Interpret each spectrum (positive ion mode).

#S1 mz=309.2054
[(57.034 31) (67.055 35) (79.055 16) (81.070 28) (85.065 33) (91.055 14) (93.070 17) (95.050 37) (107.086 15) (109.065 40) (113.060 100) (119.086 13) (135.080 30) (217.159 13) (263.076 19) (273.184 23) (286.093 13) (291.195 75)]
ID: Peaks explained: 291.195 C18H27O3+, 113.060 C6H9O2+, 109.065 C7H9O+, 95.050 C6H7O+. Composition C18H29O4+; not identified further. Confidence 0.97. CE 27.5.
Structure candidates for C18H28O4 [M+H]+, most likely first: 9-L1-PhytoP (LMFA02030005), CCC1=C(C=CC(O)CCCCCCCC(=O)O)CCC1=O (0.11); something else (0.89)

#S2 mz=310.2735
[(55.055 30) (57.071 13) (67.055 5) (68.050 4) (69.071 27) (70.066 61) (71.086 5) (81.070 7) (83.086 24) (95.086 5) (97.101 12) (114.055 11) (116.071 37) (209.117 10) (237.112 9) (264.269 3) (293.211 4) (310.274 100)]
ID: Composition C19H36NO2+; not identified further. Likely class: Carboxylic acids and derivatives. Confidence 1.00. CE 27.5.

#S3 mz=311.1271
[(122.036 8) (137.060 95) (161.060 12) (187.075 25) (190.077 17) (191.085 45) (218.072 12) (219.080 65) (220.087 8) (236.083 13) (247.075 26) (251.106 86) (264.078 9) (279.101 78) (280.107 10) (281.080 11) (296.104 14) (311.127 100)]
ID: Composition C19H19O4+; not identified further. Confidence 0.99. CE 27.5.

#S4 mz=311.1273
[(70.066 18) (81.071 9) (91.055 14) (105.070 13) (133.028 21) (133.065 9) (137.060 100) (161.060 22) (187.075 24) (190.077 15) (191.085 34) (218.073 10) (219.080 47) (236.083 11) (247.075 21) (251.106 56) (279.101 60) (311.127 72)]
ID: Fragment formulas: 279.101 C18H15O3+, 251.106 C17H15O2+, 219.080 C16H11O+, 137.060 C8H9O2+. Formula only (level 4): ion C19H19O4+; adduct uncertain. CE 27.5.

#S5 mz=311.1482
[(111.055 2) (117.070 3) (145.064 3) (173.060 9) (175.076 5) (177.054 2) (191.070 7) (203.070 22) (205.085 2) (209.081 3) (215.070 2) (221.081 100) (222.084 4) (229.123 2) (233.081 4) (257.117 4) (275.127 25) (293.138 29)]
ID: Main product ions: 293.138 C16H21O5+, 221.081 C12H13O4+. C16H23O6+; most likely C16H22O6 as [M+H]+. No structure assigned. Confidence 0.99. CE 27.5.

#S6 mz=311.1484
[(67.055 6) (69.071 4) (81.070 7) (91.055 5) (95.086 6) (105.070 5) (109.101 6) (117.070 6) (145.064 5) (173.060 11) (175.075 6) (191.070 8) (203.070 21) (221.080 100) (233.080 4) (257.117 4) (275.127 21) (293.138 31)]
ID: Main product ions: 293.138 C16H21O5+, 275.127 C16H19O4+, 221.080 C12H13O4+, 191.070 C11H11O3+, 81.070 C6H9+, 67.055 C5H7+. C16H23O6+; most likely C16H22O6 as [M+H]+. No structure assigned. Confidence 0.94. CE 27.5.

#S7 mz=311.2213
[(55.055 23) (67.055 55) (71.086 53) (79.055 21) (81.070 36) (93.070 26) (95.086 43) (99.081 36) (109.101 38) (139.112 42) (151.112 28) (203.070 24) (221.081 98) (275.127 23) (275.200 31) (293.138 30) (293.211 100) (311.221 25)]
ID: Peaks explained: 293.211 C18H29O3+, 139.112 C9H15O+, 109.101 C8H13+, 95.086 C7H11+, 71.086 C5H11+, 67.055 C5H7+. Composition C18H31O4+; not identified further. Confidence 1.00. CE 27.5.

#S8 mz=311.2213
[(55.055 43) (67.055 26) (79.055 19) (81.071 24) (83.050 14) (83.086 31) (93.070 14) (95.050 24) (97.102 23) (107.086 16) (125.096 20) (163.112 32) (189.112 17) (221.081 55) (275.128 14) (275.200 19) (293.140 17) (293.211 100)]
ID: Peaks explained: 293.211 C18H29O3+, 163.112 C11H15O+, 83.086 C6H11+, 55.055 C4H7+. Composition C18H31O4+; not identified further. Confidence 1.00. CE 27.5.

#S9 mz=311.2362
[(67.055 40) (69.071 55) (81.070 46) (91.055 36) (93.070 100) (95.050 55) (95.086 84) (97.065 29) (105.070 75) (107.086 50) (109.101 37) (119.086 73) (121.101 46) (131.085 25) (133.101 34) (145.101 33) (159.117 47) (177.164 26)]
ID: Assigned ions: 105.070 C8H9+, 95.086 C7H11+, 93.070 C7H9+. Composition C22H31O+; not identified further. Confidence 0.99. CE 27.5.

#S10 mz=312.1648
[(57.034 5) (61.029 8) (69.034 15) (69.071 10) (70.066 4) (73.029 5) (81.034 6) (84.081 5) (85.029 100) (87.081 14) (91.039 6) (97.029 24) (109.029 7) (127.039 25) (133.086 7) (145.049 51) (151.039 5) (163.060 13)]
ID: Peaks explained: 145.049 C6H9O4+, 127.039 C6H7O3+, 97.029 C5H5O2+, 85.029 C4H5O2+. C12H26NO8+; most likely C12H22O8 as [M+NH4]+. No structure assigned. Confidence 0.99. CE 27.5.

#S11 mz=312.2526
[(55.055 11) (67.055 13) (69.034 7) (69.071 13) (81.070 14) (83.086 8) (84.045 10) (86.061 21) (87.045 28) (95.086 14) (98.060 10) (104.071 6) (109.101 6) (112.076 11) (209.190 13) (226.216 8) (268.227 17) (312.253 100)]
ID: Main product ions: 268.227 C16H30NO2+, 95.086 C7H11+, 87.045 C4H7O2+, 86.061 C4H8NO+. Composition C18H34NO3+; not identified further. Confidence 0.99. CE 27.5.

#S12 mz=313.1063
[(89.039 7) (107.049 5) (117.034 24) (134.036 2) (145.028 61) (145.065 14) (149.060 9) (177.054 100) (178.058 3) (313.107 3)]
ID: Fragment formulas: 177.054 C10H9O3+, 145.028 C9H5O2+, 117.034 C8H5O+. C18H17O5+; most likely C18H16O5 as [M+H]+. No structure assigned. Confidence 0.86. CE 27.5.
Structure candidates, most likely first: phenacyl 3-(4-hydroxy-3-methoxyphenyl)prop-2-enoate, COc1cc(C=CC(=O)OCC(=O)c2ccccc2)ccc1O as [M+H]+ (0.17); 2-Feruloyl-1-(4-Hydroxyphenyl)-1,2-ethanediol, COc1cc(C=CC(=O)OCC(O)c2ccc(O)cc2)ccc1O as [M+H-H2O]+ (0.09); something else (0.74)

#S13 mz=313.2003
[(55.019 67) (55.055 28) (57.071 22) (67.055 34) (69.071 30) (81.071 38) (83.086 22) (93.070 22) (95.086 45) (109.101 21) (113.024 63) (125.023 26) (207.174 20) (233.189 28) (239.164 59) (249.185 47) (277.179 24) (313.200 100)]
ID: Composition C17H29O5+; not identified further. Confidence 0.99. CE 27.5.

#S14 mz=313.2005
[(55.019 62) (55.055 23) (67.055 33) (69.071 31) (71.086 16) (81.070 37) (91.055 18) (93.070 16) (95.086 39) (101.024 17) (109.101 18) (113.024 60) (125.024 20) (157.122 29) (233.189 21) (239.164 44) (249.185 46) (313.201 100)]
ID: Peaks explained: 249.185 C16H25O2+, 239.164 C14H23O3+, 113.024 C5H5O3+, 55.019 C3H3O+. Composition C17H29O5+; not identified further. Confidence 0.99. CE 27.5.

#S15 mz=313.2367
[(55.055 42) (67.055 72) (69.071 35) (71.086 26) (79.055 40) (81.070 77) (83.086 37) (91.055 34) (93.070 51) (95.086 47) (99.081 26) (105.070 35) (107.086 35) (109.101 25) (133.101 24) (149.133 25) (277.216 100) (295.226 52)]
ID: Peaks explained: 295.226 C18H31O3+, 277.216 C18H29O2+, 95.086 C7H11+, 93.070 C7H9+, 81.070 C6H9+, 67.055 C5H7+. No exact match. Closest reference: FA 18:2;O3 ([M+H-H2O]+ 311.2217), shifted by +2.0157 (+H2). That gives C18H33O4+. Most simply two more hydrogens (a reduced form), position undetermined. The formula is firmer than the structure. CE 27.5.

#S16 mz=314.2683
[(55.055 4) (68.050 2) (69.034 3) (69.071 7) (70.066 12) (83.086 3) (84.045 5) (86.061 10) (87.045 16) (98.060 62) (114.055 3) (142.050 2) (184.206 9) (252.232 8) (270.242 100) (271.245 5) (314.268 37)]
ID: Main product ions: 270.242 C16H32NO2+, 98.060 C5H8NO+. Composition C18H36NO3+; not identified further. Confidence 0.92. CE 27.5.

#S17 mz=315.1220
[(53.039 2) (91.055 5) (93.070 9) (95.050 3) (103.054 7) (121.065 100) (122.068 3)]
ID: Fragment formulas: 121.065 C8H9O+, 103.054 C8H7+, 93.070 C7H9+, 91.055 C7H7+. C18H19O5+; most likely C18H18O5 as [M+H]+. No structure assigned. Confidence 0.82. CE 27.5.
Structure candidates, most likely first: p-Hydroxyphenethyl trans-ferulate, COc1cc(C=CC(=O)OCCc2ccc(O)cc2)ccc1O as [M+H]+ (0.22); CC1OC=C(C=O)C(CC(=O)OCCc2ccc(O)cc2)C1C=O as [M+H-H2O]+ (0.03); something else (0.75)

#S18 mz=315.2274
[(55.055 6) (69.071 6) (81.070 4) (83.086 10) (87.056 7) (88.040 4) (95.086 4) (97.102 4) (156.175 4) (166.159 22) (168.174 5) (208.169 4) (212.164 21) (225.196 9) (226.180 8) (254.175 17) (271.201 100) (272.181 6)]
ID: Peaks explained: 271.201 C14H27N2O3+, 254.175 C14H24NO3+, 212.164 C12H22NO2+, 166.159 C11H20N+. C16H31N2O4+; most likely C16H30N2O4 as [M+H]+. No structure assigned. Confidence 0.84. CE 27.5.

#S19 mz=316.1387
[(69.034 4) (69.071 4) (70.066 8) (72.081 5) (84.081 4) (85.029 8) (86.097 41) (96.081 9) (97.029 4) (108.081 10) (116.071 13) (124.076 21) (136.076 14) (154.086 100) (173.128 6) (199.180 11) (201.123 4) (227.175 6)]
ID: Peaks explained: 154.086 C8H12NO2+, 124.076 C7H10NO+, 86.097 C5H12N+. Composition C14H22NO7+; not identified further. Confidence 0.98. CE 27.5.

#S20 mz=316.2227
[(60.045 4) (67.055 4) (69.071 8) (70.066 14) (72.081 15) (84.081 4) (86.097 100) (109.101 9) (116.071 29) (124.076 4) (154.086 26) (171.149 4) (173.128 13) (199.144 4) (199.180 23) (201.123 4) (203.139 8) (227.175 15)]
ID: Main product ions: 116.071 C5H10NO2+, 86.097 C5H12N+. C15H30N3O4+; most likely C15H29N3O4 as [M+H]+. No structure assigned. Confidence 0.95. CE 27.5.

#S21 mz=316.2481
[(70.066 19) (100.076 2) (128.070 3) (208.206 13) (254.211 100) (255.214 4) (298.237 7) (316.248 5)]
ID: Assigned ions: 254.211 C15H28NO2+, 208.206 C14H26N+, 70.066 C4H8N+. Tentative composition C17H34NO4+. Confidence 0.88. CE 27.5.

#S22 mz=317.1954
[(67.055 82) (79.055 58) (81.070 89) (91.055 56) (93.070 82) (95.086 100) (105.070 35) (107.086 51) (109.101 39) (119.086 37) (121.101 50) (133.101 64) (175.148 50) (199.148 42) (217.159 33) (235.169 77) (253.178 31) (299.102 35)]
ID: Main product ions: 95.086 C7H11+, 81.070 C6H9+. C16H29O6+; most likely C16H28O6 as [M+H]+. No structure assigned. Confidence 0.92. CE 27.5.

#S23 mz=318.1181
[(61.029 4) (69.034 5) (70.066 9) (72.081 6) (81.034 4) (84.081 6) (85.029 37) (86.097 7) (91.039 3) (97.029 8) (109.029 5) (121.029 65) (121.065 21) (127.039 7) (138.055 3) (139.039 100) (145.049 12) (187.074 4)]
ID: Main product ions: 139.039 C7H7O3+, 121.029 C7H5O2+. Composition C13H20NO8+; not identified further. Likely class: Organooxygen compounds. Confidence 1.00. CE 27.5.

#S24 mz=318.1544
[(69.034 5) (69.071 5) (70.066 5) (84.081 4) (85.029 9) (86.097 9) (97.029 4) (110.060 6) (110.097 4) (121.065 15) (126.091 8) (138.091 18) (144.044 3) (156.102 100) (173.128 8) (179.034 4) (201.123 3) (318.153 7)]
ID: Main product ions: 156.102 C8H14NO2+, 138.091 C8H12NO+, 126.091 C7H12NO+, 121.065 C8H9O+, 86.097 C5H12N+, 85.029 C4H5O2+. C14H24NO7+; most likely C14H23NO7 as [M+H]+. No structure assigned. Confidence 0.95. CE 27.5.

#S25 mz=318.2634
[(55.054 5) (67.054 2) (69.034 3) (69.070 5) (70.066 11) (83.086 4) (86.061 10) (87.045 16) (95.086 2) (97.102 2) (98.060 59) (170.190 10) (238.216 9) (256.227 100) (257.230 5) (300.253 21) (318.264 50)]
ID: Assigned ions: 300.253 C17H34NO3+, 256.227 C15H30NO2+, 98.060 C5H8NO+. C17H36NO4+; most likely C17H35NO4 as [M+H]+. No structure assigned. Confidence 0.94. CE 27.5.

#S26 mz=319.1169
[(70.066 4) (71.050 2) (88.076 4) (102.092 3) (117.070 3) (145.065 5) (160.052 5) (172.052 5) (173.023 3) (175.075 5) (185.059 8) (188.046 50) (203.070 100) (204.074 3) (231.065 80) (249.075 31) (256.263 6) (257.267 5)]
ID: Fragments: 249.075 C13H13O5+, 231.065 C13H11O4+, 203.070 C12H11O3+. C17H19O6+; most likely C17H18O6 as [M+H]+. No structure assigned. Confidence 0.84. CE 27.5.

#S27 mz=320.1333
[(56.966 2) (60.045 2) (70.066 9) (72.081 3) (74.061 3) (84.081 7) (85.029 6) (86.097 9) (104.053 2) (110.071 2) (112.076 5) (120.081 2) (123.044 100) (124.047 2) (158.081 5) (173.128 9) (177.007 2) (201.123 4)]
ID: Fragments: 158.081 C7H12NO3+, 123.044 C7H7O2+, 85.029 C4H5O2+. Composition C13H22NO8+; not identified further. Likely class: Organooxygen compounds. Confidence 1.00. CE 27.5.

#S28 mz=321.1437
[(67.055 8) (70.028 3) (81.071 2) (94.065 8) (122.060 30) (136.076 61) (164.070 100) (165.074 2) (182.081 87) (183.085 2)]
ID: Fragment formulas: 182.081 C9H12NO3+, 164.070 C9H10NO2+, 136.076 C8H10NO+. Composition C16H21N2O5+; not identified further. Confidence 0.98. CE 27.5.

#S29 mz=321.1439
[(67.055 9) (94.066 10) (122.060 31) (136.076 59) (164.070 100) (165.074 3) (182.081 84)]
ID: Fragments: 182.081 C9H12NO3+, 164.070 C9H10NO2+, 136.076 C8H10NO+, 122.060 C7H8NO+, 94.066 C6H8N+, 67.055 C5H7+. Composition C16H21N2O5+; not identified further. Confidence 0.98. CE 27.5.

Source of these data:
Source given for the study: Coriandrum sativum
Instrument: Q Exactive
Data set: Reference metabolome of Coriandrum sativum, several tissues, redundant spectra removed
